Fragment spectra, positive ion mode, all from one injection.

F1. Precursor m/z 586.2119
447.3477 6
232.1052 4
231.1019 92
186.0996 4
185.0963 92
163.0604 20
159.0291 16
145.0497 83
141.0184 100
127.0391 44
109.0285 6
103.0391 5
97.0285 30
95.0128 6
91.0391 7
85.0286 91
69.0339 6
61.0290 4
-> Ion C26H36NO14+, likely [M+NH4]+ of C26H32O14; structure open. (p = 1.00). Eluted at 3.3 min.
Fragment ions: 61.0290 C2H5O2+ | 69.0339 C4H5O+ | 85.0286 C4H5O2+ | 91.0391 C3H7O3+ | 95.0128 C5H3O2+ | 97.0285 C5H5O2+ | 103.0391 C4H7O3+ | 109.0285 C6H5O2+ | 127.0391 C6H7O3+ | 141.0184 C6H5O4+ | 145.0497 C6H9O4+ | 159.0291 C6H7O5+ | 163.0604 C6H11O5+ | 185.0963 C13H13O+ | 231.1019 C14H15O3+

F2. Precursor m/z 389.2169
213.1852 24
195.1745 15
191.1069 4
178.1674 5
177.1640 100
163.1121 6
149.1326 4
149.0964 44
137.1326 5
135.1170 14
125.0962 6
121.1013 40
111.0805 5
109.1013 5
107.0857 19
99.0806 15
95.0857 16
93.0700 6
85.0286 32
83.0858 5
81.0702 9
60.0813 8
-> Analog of Linarionoside B (CC1=C(CCC(C)OC2OC(CO)C(O)C(O)C2O)C(C)(C)CC(O)C1); mass difference +13.9793, +O -H2. (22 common, 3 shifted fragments) So [M+H]+ of C19H32O8. Reads as CH2 oxidized to a carbonyl. Treat the relationship as a lead only. Eluted at 2.6 min.
Fragment ions: 81.0702 C6H9+ | 83.0858 C6H11+ | 85.0286 C4H5O2+ | 93.0700 C7H9+ | 95.0857 C7H11+ | 99.0806 C6H11O+ | 107.0857 C8H11+ | 109.1013 C8H13+ | 111.0805 C7H11O+ | 121.1013 C9H13+ | 125.0962 C8H13O+ | 135.1170 C10H15+ | 137.1326 C10H17+ | 149.0964 C10H13O+ | 149.1326 C11H17+ | 163.1121 C11H15O+ | 177.1640 C13H21+ | 195.1745 C13H23O+ loss of C6H10O7 | 213.1852 C13H25O2+ loss of C6H8O6

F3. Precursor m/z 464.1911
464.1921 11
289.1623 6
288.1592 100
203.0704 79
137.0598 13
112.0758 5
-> Ion C23H30NO9+, likely [M+H]+ of C23H29NO9; structure open. Class: Organooxygen compounds. (p = 0.99). Eluted at 3.2 min.
Fragment ions: 112.0758 C6H10NO+ | 137.0598 C8H9O2+ | 203.0704 C12H11O3+ | 288.1592 C17H22NO3+ loss of C6H8O6 | 464.1921 precursor
Ranked candidates for C23H29NO9 [M+H]+: 0.21 COc1cc(C=CC=CC(=O)N2CCCCC2)ccc1OC1OC(C(=O)O)C(O)C(O)C1O (in silico) | 0.03 COc1ccc(C=CC=CC(=O)N2CCCCC2)cc1OC1OC(C(=O)O)C(O)C(O)C1O (in silico) | 0.76 something else

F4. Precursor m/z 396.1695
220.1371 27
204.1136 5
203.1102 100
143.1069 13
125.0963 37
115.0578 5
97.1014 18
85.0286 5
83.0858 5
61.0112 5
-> Ion formula probably C16H30NO8S+. (p = 0.78). Eluted at 2.5 min.
Fragment ions: 61.0112 C2H5S+ | 83.0858 C6H11+ | 85.0286 C4H5O2+ | 97.1014 C7H13+ | 115.0578 C6H11S+ | 125.0963 C8H13O+ | 143.1069 C8H15O2+ | 203.1102 C10H19O2S+ loss of C6H11NO6 | 220.1371 C10H22NO2S+ loss of C6H8O6

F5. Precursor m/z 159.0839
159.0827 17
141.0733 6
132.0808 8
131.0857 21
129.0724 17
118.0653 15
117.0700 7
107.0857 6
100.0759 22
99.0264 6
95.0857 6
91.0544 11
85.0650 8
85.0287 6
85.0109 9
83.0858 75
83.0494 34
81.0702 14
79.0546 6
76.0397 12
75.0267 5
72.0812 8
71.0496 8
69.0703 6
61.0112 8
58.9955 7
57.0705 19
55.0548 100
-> Ion formula C8H15OS+; adduct and structure open. (p = 0.99). Eluted at 2.4 min.
Fragment ions: 55.0548 C4H7+ loss of C4H8OS | 57.0705 C4H9+ loss of C4H6OS | 58.9955 C2H3S+ loss of C6H12O | 61.0112 C2H5S+ loss of C6H10O | 69.0703 C5H9+ loss of C3H6OS | 71.0496 C4H7O+ loss of C4H8S | 75.0267 C3H7S+ loss of C5H8O | 79.0546 C6H7+ loss of C2H8OS | 81.0702 C6H9+ loss of C2H6OS | 83.0494 C5H7O+ loss of C3H8S | 83.0858 C6H11+ loss of C2H4OS | 85.0109 C4H5S+ loss of C4H10O | 85.0650 C5H9O+ loss of C3H6S | 91.0544 C7H7+ loss of CH8OS | 95.0857 C7H11+ loss of CH4OS | 99.0264 C5H7S+ loss of C3H8O | 107.0857 C8H11+ loss of H4OS | 129.0724 C7H13S+ loss of CH2O | 141.0733 C8H13S+ loss of H2O | 159.0827 precursor
Ranked candidates for C8H14OS [M+H]+: 0.25 CC(C)=CC(=O)SC(C)C | 0.05 5-butylthiolan-2-one, CCCCC1CCC(=O)S1 | 0.04 4-butylsulfanylbut-3-en-2-one, CCCCSC=CC(C)=O | 0.66 something else

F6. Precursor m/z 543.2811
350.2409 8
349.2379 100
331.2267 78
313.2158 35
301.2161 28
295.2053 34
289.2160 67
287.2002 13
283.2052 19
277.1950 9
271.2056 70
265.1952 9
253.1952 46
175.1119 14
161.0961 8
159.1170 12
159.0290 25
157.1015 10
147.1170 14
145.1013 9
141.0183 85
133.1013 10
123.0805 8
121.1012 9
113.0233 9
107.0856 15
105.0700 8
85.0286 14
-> Ion C27H43O11+, likely [M+H]+ of C27H42O11; structure open. Class: Steroids and steroid derivatives. (p = 0.91). Eluted at 3.1 min.
Fragment ions: 85.0286 C4H5O2+ | 105.0700 C8H9+ | 107.0856 C8H11+ | 113.0233 C5H5O3+ | 121.1012 C9H13+ | 123.0805 C8H11O+ | 133.1013 C10H13+ | 141.0183 C6H5O4+ | 145.1013 C11H13+ | 147.1170 C11H15+ | 157.1015 C12H13+ | 159.0290 C6H7O5+ | 159.1170 C12H15+ | 161.0961 C11H13O+ | 175.1119 C12H15O+ | 253.1952 C19H25+ | 265.1952 C20H25+ | 271.2056 C19H27O+ | 277.1950 C21H25+ | 283.2052 C20H27O+ | 287.2002 C19H27O2+ | 289.2160 C19H29O2+ | 295.2053 C21H27O+ | 301.2161 C20H29O2+ | 313.2158 C21H29O2+ | 331.2267 C21H31O3+ | 349.2379 C21H33O4+ loss of C6H10O7
Ranked candidates for C27H42O11 [M+H]+: 0.16 CC12CCC(OC3OC(C(=O)O)C(O)C(O)C3O)CC1CCC1C2C(=O)CC2(C)C1CCC2(O)C(O)CO | 0.07 Cortolone-3-glucuronide, CC12CC(OC3OC(C(=O)O)C(O)C(O)C3O)CCC1CCC1C2C(=O)CC2(C)C1CCC2(O)C(O)CO | 0.04 CC12CCC(O)CC1CCC1C2C(O)CC2(C)C1CCC2(O)C(=O)COC1OC(C(=O)O)C(O)C(O)C1O | 0.73 something else

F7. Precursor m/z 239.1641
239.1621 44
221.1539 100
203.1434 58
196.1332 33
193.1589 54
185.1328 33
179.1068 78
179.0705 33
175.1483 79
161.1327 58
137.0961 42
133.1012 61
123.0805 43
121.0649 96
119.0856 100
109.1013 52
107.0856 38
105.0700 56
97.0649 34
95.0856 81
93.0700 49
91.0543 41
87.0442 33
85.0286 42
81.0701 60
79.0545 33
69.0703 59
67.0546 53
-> Level 3: related to the [M+H-H2O]+ ion of 5-hydroxyculmorin, CC1(C)C(O)CCC2(C)C3C(O)CC2(C)C(O)C31, with +O -CH2 (+1.9793 Da). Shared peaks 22, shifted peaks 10. Ion formula C14H23O3+. The formula is firmer than the structure. Eluted at 3.1 min.
Fragment ions: 67.0546 C5H7+ loss of C9H16O3 | 69.0703 C5H9+ loss of C9H14O3 | 79.0545 C6H7+ loss of C8H16O3 | 81.0701 C6H9+ loss of C8H14O3 | 87.0442 C4H7O2+ loss of C10H16O | 91.0543 C7H7+ loss of C7H16O3 | 93.0700 C7H9+ loss of C7H14O3 | 95.0856 C7H11+ loss of C7H12O3 | 97.0649 C6H9O+ loss of C8H14O2 | 105.0700 C8H9+ loss of C6H14O3 | 107.0856 C8H11+ loss of C6H12O3 | 109.1013 C8H13+ loss of C6H10O3 | 119.0856 C9H11+ loss of C5H12O3 | 121.0649 C8H9O+ loss of C6H14O2 | 123.0805 C8H11O+ loss of C6H12O2 | 133.1012 C10H13+ loss of C4H10O3 | 137.0961 C9H13O+ loss of C5H10O2 | 161.1327 C12H17+ loss of C2H6O3 | 175.1483 C13H19+ loss of CH2O2 + H2O | 193.1589 C13H21O+ loss of CH2O2 | 203.1434 C14H19O+ loss of 2 H2O | 221.1539 C14H21O2+ loss of H2O | 239.1621 precursor

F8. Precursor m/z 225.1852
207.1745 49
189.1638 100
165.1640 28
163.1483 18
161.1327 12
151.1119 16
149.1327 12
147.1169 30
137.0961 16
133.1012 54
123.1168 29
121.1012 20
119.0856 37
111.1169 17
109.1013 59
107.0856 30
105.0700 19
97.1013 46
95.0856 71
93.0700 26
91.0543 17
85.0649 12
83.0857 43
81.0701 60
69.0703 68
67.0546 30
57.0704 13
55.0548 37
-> Level 3: related to the [M+H-H2O]+ ion of 16-hydroxypalmitic acid, O=C(O)CCCCCCCCCCCCCCCO, with -C2H6 (-30.0470 Da). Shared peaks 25, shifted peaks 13. That gives C14H25O2+. Treat the relationship as a lead only. Eluted at 3.8 min.
Fragment ions: 55.0548 C4H7+ loss of C10H18O2 | 57.0704 C4H9+ loss of C10H16O2 | 67.0546 C5H7+ loss of C9H18O2 | 69.0703 C5H9+ loss of C9H16O2 | 81.0701 C6H9+ loss of C8H16O2 | 83.0857 C6H11+ loss of C8H14O2 | 85.0649 C5H9O+ loss of C9H16O | 91.0543 C7H7+ loss of C7H18O2 | 93.0700 C7H9+ loss of C7H16O2 | 95.0856 C7H11+ loss of C7H14O2 | 97.1013 C7H13+ loss of C7H12O2 | 105.0700 C8H9+ loss of C6H16O2 | 107.0856 C8H11+ loss of C6H14O2 | 109.1013 C8H13+ loss of C6H12O2 | 111.1169 C8H15+ loss of C6H10O2 | 119.0856 C9H11+ loss of C5H14O2 | 121.1012 C9H13+ loss of C5H12O2 | 123.1168 C9H15+ loss of C5H10O2 | 137.0961 C9H13O+ loss of C5H12O | 147.1169 C11H15+ loss of C3H10O2 | 149.1327 C11H17+ loss of C3H8O2 | 151.1119 C10H15O+ loss of C4H10O | 163.1483 C12H19+ loss of C2H6O2 | 165.1640 C12H21+ loss of C2H4O2 | 189.1638 C14H21+ loss of 2 H2O | 207.1745 C14H23O+ loss of H2O

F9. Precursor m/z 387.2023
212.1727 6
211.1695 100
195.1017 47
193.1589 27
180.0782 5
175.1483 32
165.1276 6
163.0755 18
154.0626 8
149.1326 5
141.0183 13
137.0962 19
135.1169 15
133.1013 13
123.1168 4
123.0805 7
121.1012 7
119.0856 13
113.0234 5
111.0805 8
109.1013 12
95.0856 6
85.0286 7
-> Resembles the [M+H]+ spectrum of 2-Cyclohexen-1-one, 3-[3-(beta-D-glucopyranosyloxy)butyl]-2,4,4-trimethyl- (CC(CC=C1C(C)C(=O)CCC1(C)C)OC1OC(CO)C(O)C(O)C1O, m/z 373.2221); the precursor differs by +O -H2. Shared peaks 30, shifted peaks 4. Likely C19H30O8, observed as [M+H]+. Most simply CH2 oxidized to a carbonyl, position undetermined. The scaffold is a hypothesis. Eluted at 2.9 min.
Fragment ions: 85.0286 C4H5O2+ | 95.0856 C7H11+ | 109.1013 C8H13+ | 111.0805 C7H11O+ | 119.0856 C9H11+ | 121.1012 C9H13+ | 123.0805 C8H11O+ | 123.1168 C9H15+ | 133.1013 C10H13+ | 135.1169 C10H15+ | 137.0962 C9H13O+ | 141.0183 C6H5O4+ | 149.1326 C11H17+ | 165.1276 C11H17O+ | 175.1483 C13H19+ | 193.1589 C13H21O+ loss of C6H10O7 | 211.1695 C13H23O2+ loss of C6H8O6

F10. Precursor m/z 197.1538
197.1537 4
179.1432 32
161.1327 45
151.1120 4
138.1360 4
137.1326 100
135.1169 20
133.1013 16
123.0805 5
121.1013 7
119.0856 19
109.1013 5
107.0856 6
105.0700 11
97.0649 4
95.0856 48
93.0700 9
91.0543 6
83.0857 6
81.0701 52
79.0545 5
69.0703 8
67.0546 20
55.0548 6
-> Level 3: related to the [M+H-H2O]+ ion of 3-hydroxy-4-decenoic acid, CCCCCC=CC(O)CC(=O)O, with +C2H4 (+28.0313 Da). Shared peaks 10, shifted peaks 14. Ion formula C12H21O2+. Likely change: C2H4 more (chain two carbons longer, or two methyls). The link is tentative. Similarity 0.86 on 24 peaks. Eluted at 3.4 min.
Fragment ions: 55.0548 C4H7+ loss of C8H14O2 | 67.0546 C5H7+ loss of C7H14O2 | 69.0703 C5H9+ loss of C7H12O2 | 79.0545 C6H7+ loss of C6H14O2 | 81.0701 C6H9+ loss of C6H12O2 | 83.0857 C6H11+ loss of C6H10O2 | 91.0543 C7H7+ loss of C5H14O2 | 93.0700 C7H9+ loss of C5H12O2 | 95.0856 C7H11+ loss of C5H10O2 | 97.0649 C6H9O+ loss of C6H12O | 105.0700 C8H9+ loss of C4H12O2 | 107.0856 C8H11+ loss of C4H10O2 | 109.1013 C8H13+ loss of C4H8O2 | 119.0856 C9H11+ loss of C3H10O2 | 121.1013 C9H13+ loss of C3H8O2 | 123.0805 C8H11O+ loss of C4H10O | 133.1013 C10H13+ loss of C2H8O2 | 135.1169 C10H15+ loss of C2H6O2 | 137.1326 C10H17+ loss of C2H4O2 | 151.1120 C10H15O+ loss of C2H6O | 161.1327 C12H17+ loss of 2 H2O | 179.1432 C12H19O+ loss of H2O | 197.1537 precursor

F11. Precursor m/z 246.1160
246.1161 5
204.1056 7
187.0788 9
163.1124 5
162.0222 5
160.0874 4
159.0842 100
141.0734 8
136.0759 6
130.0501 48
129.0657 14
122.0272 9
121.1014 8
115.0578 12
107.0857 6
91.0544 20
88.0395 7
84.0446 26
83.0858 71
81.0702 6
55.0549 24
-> Ion formula C11H20NO3S+; adduct and structure open. Another ion of the same compound would help confirm this. (p = 0.97). Eluted at 2.4 min.
Fragment ions: 55.0549 C4H7+ loss of C7H13NO3S | 81.0702 C6H9+ loss of C5H11NO3S | 83.0858 C6H11+ loss of C5H9NO3S | 84.0446 C4H6NO+ loss of C7H14O2S | 88.0395 C3H6NO2+ loss of C8H14OS | 91.0544 C7H7+ loss of C4H13NO3S | 107.0857 C8H11+ loss of C3H9NO3S | 115.0578 C6H11S+ loss of C5H9NO3 | 121.1014 C9H13+ loss of C2H7NO3S | 122.0272 C3H8NO2S+ loss of C8H12O | 130.0501 C5H8NO3+ loss of C6H12S | 136.0759 C8H10NO+ loss of C3H10O2S | 141.0734 C8H13S+ loss of C3H7NO3 | 159.0842 C8H15OS+ loss of C3H5NO2 | 162.0222 C5H8NO3S+ loss of C6H12 | 163.1124 C11H15O+ loss of H5NO2S | 187.0788 C9H15O2S+ loss of C2H5NO | 204.1056 C9H18NO2S+ loss of C2H2O | 246.1161 precursor

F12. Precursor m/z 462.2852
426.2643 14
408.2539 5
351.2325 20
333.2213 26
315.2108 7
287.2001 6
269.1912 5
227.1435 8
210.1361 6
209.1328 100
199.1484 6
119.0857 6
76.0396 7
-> Ion C26H40NO6+, likely [M+H]+ of C26H39NO6; structure open. Class: Steroids and steroid derivatives. (p = 0.80). Eluted at 3.4 min.
Fragment ions: 76.0396 C2H6NO2+ | 119.0857 C9H11+ | 199.1484 C15H19+ | 209.1328 C16H17+ | 227.1435 C16H19O+ | 269.1912 C19H25O+ loss of C7H15NO5 | 287.2001 C19H27O2+ loss of C7H13NO4 | 315.2108 C24H27+ loss of C2H13NO6 | 333.2213 C24H29O+ loss of C2H11NO5 | 351.2325 C24H31O2+ loss of C2H9NO4 | 408.2539 C26H34NO3+ loss of 3 H2O | 426.2643 C26H36NO4+ loss of 2 H2O
Ranked candidates for C26H39NO6 [M+H]+: 0.10 CC(CCC(=O)NCC(=O)O)C1CCC2C3C(O)CC4=CC(=O)CCC4(C)C3CC(O)C12C (in silico) | 0.90 something else

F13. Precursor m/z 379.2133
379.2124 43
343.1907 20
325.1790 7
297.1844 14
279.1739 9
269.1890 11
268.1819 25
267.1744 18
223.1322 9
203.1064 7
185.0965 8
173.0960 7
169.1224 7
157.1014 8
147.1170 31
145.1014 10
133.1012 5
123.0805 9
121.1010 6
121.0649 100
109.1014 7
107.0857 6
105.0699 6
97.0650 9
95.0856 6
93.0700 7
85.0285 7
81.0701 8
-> Ion C21H31O6+, likely [M+H]+ of C21H30O6; structure open. Class: Steroids and steroid derivatives. (p = 0.78). Eluted at 3.2 min.
Fragment ions: 81.0701 C6H9+ | 85.0285 C4H5O2+ | 93.0700 C7H9+ | 95.0856 C7H11+ | 97.0650 C6H9O+ | 105.0699 C8H9+ | 107.0857 C8H11+ | 109.1014 C8H13+ | 121.0649 C8H9O+ | 121.1010 C9H13+ | 123.0805 C8H11O+ | 133.1012 C10H13+ | 145.1014 C11H13+ | 147.1170 C11H15+ | 157.1014 C12H13+ | 169.1224 C10H17O2+ | 173.0960 C12H13O+ | 185.0965 C13H13O+ loss of C8H18O5 | 203.1064 C13H15O2+ loss of C8H16O4 | 223.1322 C13H19O3+ loss of C8H12O3 | 267.1744 C19H23O+ loss of C2H8O5 | 268.1819 C19H24O+• | 269.1890 C19H25O+ loss of C2H6O5 | 279.1739 C20H23O+ loss of CH8O5 | 297.1844 C20H25O2+ loss of CH6O4 | 325.1790 C21H25O3+ loss of 3 H2O | 343.1907 C21H27O4+ loss of 2 H2O | 379.2124 precursor
Ranked candidates for C21H30O6 [M+H]+: 0.23 CC12CCC(=O)C=C1CCC1C2C(O)CC2(C)C1CCC2(O)C(=O)C(O)O | 0.08 CC12CCC(=O)C=C1CCC1C2C(O)CC23COC(O)(CO)C2(O)CCC13 | 0.05 18-hydroxycortisol, CC12CCC(=O)C=C1CCC1C2C(O)CC2(CO)C1CCC2(O)C(=O)CO | 0.04 CC12CCC(=O)C=C1CCC1C2C(O)(O)CC2(C)C1CCC2(O)C(=O)CO | 0.03 CC12CCC(=O)C=C1CCC1C2C(O)CC2(C)C(O)(C(=O)CO)CCC12O | 0.57 something else

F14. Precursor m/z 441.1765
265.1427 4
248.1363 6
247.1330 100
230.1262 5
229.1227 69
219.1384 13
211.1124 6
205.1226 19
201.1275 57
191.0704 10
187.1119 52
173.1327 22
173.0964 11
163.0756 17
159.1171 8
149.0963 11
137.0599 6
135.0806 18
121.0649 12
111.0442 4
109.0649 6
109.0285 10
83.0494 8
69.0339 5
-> Ion C21H29O10+, likely [M+H]+ of C21H28O10; structure open. (p = 0.98). Eluted at 2.5 min.
Fragment ions: 69.0339 C4H5O+ | 83.0494 C5H7O+ | 109.0285 C6H5O2+ | 109.0649 C7H9O+ | 111.0442 C6H7O2+ | 121.0649 C8H9O+ | 135.0806 C9H11O+ | 137.0599 C8H9O2+ | 149.0963 C10H13O+ | 159.1171 C12H15+ | 163.0756 C10H11O2+ | 173.0964 C12H13O+ | 173.1327 C13H17+ | 187.1119 C13H15O+ | 191.0704 C11H11O3+ | 201.1275 C14H17O+ | 205.1226 C13H17O2+ | 211.1124 C15H15O+ | 219.1384 C14H19O2+ | 229.1227 C15H17O2+ | 247.1330 C15H19O3+ loss of C6H10O7 | 265.1427 C15H21O4+ loss of C6H8O6

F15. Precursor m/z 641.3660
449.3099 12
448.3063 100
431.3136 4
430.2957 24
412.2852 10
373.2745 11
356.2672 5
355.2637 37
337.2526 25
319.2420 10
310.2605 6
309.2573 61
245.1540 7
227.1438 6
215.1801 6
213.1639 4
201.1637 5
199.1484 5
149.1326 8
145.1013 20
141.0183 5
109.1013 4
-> Ion C32H53N2O11+, likely [M+NH4]+ of C32H49NO11; structure open. Class: Steroids and steroid derivatives. (p = 0.98). Eluted at 3.6 min.
Fragment ions: 109.1013 C8H13+ | 141.0183 C6H5O4+ | 145.1013 C11H13+ | 149.1326 C11H17+ | 199.1484 C15H19+ | 201.1637 C15H21+ | 213.1639 C16H21+ | 215.1801 C16H23+ | 227.1438 C16H19O+ | 245.1540 C16H21O2+ | 309.2573 C23H33+ | 319.2420 C24H31+ | 337.2526 C24H33O+ | 355.2637 C24H35O2+ | 373.2745 C24H37O3+ | 412.2852 C26H38NO3+ | 430.2957 C26H40NO4+ | 431.3136 C22H43N2O6+ | 448.3063 C26H42NO5+ loss of C6H11NO6
Ranked candidates for C32H49NO11 [M+NH4]+: 0.08 CC(CCC(=O)NCC(=O)O)C1CCC2C3CCC4CC(OC(=O)C(O)C(O)C(O)C(O)C=O)CCC4(C)C3CC(=O)C12C (in silico) | 0.06 CC(CCC(=O)NCC(=O)O)C1CCC2C3CCC4CC(OC5OC(C(=O)O)C(O)C(O)C5O)CCC4(C)C3CC(=O)C12C (in silico) | 0.86 something else

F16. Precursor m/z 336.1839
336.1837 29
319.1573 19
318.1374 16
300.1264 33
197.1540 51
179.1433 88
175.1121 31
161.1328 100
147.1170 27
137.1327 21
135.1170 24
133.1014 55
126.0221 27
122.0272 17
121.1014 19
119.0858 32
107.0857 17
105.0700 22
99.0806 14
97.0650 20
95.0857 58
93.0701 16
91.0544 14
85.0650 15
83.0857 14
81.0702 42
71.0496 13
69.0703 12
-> Ion C15H30NO5S+, likely [M+H]+ of C15H29NO5S; structure open. (p = 0.96). Eluted at 2.7 min.
Fragment ions: 69.0703 C5H9+ | 71.0496 C4H7O+ | 81.0702 C6H9+ | 83.0857 C6H11+ | 85.0650 C5H9O+ | 91.0544 C7H7+ | 93.0701 C7H9+ | 95.0857 C7H11+ | 97.0650 C6H9O+ | 99.0806 C6H11O+ | 105.0700 C8H9+ | 107.0857 C8H11+ | 119.0858 C9H11+ | 121.1014 C9H13+ | 122.0272 C3H8NO2S+ | 126.0221 C2H8NO3S+ | 133.1014 C10H13+ | 135.1170 C10H15+ | 137.1327 C10H17+ loss of C5H13NO5S | 147.1170 C11H15+ loss of C4H15NO5S | 161.1328 C12H17+ loss of C3H13NO5S | 175.1121 C12H15O+ loss of C3H15NO4S | 179.1433 C12H19O+ loss of C3H11NO4S | 197.1540 C12H21O2+ loss of C3H9NO3S | 319.1573 C15H27O5S+ loss of NH3 | 336.1837 precursor

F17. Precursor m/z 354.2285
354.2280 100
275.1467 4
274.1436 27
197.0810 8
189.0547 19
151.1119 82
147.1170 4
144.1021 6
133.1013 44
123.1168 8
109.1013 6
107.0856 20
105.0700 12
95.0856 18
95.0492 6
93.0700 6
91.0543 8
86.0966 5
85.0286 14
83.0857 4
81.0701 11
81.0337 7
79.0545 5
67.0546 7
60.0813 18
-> Ion C19H32NO5+, likely [M+H]+ of C19H31NO5; structure open. Class: Fatty Acyls. (p = 0.92). Eluted at 3.4 min.
Fragment ions: 60.0813 C3H10N+ | 67.0546 C5H7+ | 79.0545 C6H7+ | 81.0337 C5H5O+ | 81.0701 C6H9+ | 83.0857 C6H11+ | 85.0286 C4H5O2+ | 86.0966 C5H12N+ | 91.0543 C7H7+ | 93.0700 C7H9+ | 95.0492 C6H7O+ | 95.0856 C7H11+ | 105.0700 C8H9+ | 107.0856 C8H11+ | 109.1013 C8H13+ | 123.1168 C9H15+ | 133.1013 C10H13+ | 144.1021 C7H14NO2+ | 147.1170 C11H15+ | 151.1119 C10H15O+ | 189.0547 C11H9O3+ loss of C8H23NO2 | 197.0810 C10H13O4+ loss of C9H19NO | 274.1436 C16H20NO3+ loss of C3H12O2 | 354.2280 precursor
Ranked candidates for C19H31NO5 [M+H]+: 0.18 CCC=CCC1C(=O)CCC1CC(=O)OC(CC(=O)[O-])C[N+](C)(C)C (in silico) | 0.82 something else

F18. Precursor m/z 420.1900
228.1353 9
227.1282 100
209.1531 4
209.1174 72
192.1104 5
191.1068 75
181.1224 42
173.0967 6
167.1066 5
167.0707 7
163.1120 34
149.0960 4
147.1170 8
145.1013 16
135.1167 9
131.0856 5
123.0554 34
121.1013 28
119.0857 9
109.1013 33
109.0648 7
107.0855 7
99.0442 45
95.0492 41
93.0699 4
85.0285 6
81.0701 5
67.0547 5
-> Ion C18H30NO10+, likely [M+NH4]+ of C18H26O10; structure open. (p = 0.98). Eluted at 2.9 min.
Fragment ions: 67.0547 C5H7+ | 81.0701 C6H9+ | 85.0285 C4H5O2+ | 93.0699 C7H9+ | 95.0492 C6H7O+ | 99.0442 C5H7O2+ | 107.0855 C8H11+ | 109.0648 C7H9O+ | 109.1013 C8H13+ | 119.0857 C9H11+ | 121.1013 C9H13+ | 131.0856 C10H11+ | 135.1167 C10H15+ | 145.1013 C11H13+ | 147.1170 C11H15+ | 149.0960 C10H13O+ | 163.1120 C11H15O+ | 167.0707 C9H11O3+ | 167.1066 C10H15O2+ | 173.0967 C12H13O+ | 181.1224 C11H17O2+ | 191.1068 C12H15O2+ | 209.1174 C12H17O3+ | 209.1531 C13H21O2+ | 227.1282 C12H19O4+ loss of C6H11NO6

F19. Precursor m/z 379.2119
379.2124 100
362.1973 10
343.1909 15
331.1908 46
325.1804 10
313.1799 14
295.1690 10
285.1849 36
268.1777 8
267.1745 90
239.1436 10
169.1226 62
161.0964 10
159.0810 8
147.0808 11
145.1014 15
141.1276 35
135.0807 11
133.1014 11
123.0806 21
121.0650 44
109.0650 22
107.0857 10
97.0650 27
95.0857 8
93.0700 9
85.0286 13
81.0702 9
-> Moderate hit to 18-hydroxycortisol, CC12CCC(=O)C=C1CCC1C2C(O)CC2(CO)C1CCC2(O)C(=O)CO; C21H30O6 as [M+H]+. The formula is firmer than the structure. Eluted at 2.7 min.
Fragment ions: 97.0650 C6H9O+ | 107.0857 C8H11+ | 109.0650 C7H9O+ | 121.0650 C8H9O+ | 123.0806 C8H11O+ | 133.1014 C10H13+ | 145.1014 C11H13+ | 147.0808 C10H11O+ | 161.0964 C11H13O+ | 267.1745 C19H23O+ loss of C2H8O5 | 285.1849 C19H25O2+ loss of C2H6O4 | 295.1690 C20H23O2+ loss of CH8O4 | 313.1799 C20H25O3+ loss of CH6O3 | 325.1804 C21H25O3+ loss of 3 H2O | 343.1909 C21H27O4+ loss of 2 H2O | 379.2124 precursor

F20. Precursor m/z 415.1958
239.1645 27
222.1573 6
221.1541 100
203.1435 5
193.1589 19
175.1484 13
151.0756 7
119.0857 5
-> Ion C20H31O9+, likely [M+H]+ of C20H30O9; structure open. (p = 0.94). Eluted at 3.5 min.
Fragment ions: 119.0857 C9H11+ | 151.0756 C9H11O2+ | 175.1484 C13H19+ | 193.1589 C13H21O+ | 203.1435 C14H19O+ | 221.1541 C14H21O2+ loss of C6H10O7 | 239.1645 C14H23O3+ loss of C6H8O6

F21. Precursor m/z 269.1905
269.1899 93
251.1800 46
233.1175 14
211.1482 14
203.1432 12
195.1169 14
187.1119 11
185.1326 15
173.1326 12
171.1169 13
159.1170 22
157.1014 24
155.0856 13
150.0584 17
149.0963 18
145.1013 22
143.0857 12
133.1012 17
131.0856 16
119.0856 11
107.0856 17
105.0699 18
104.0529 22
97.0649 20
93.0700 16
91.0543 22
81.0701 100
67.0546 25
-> Ion formula C19H25O+; adduct and structure open. Possibly formed in the source. (p = 0.93). Eluted at 3.1 min.
Fragment ions: 67.0546 C5H7+ | 81.0701 C6H9+ loss of C13H16O | 91.0543 C7H7+ loss of C12H18O | 93.0700 C7H9+ loss of C12H16O | 97.0649 C6H9O+ loss of C13H16 | 105.0699 C8H9+ loss of C11H16O | 107.0856 C8H11+ loss of C11H14O | 119.0856 C9H11+ loss of C10H14O | 131.0856 C10H11+ loss of C9H14O | 133.1012 C10H13+ loss of C9H12O | 143.0857 C11H11+ loss of C8H14O | 145.1013 C11H13+ loss of C8H12O | 149.0963 C10H13O+ loss of C9H12 | 155.0856 C12H11+ loss of C7H14O | 157.1014 C12H13+ loss of C7H12O | 159.1170 C12H15+ loss of C7H10O | 171.1169 C13H15+ loss of C6H10O | 173.1326 C13H17+ loss of C6H8O | 185.1326 C14H17+ loss of C5H8O | 187.1119 C13H15O+ loss of C6H10 | 195.1169 C15H15+ loss of C4H10O | 203.1432 C14H19O+ loss of C5H6 | 211.1482 C16H19+ loss of C3H6O | 251.1800 C19H23+ loss of H2O | 269.1899 precursor

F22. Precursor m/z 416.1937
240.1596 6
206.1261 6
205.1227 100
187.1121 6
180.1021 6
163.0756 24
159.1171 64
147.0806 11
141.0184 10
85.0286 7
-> Ion C19H30NO9+, likely [M+NH4]+ of C19H26O9; structure open. (p = 0.99). Eluted at 2.7 min.
Fragment ions: 85.0286 C4H5O2+ | 141.0184 C6H5O4+ | 147.0806 C10H11O+ | 159.1171 C12H15+ | 163.0756 C10H11O2+ | 180.1021 C10H14NO2+ | 187.1121 C13H15O+ | 205.1227 C13H17O2+ | 240.1596 C13H22NO3+ loss of C6H8O6

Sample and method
Organism or sample type: Homo sapiens
MS platform: Q Exactive
Sample metadata: material: urine; clinical group: healthy; method: C18 positive ESI, Q Exactive; extract: methanol
Project: Amerindians UrbanizationGradient
Keywords: feces, urine, skin, urban
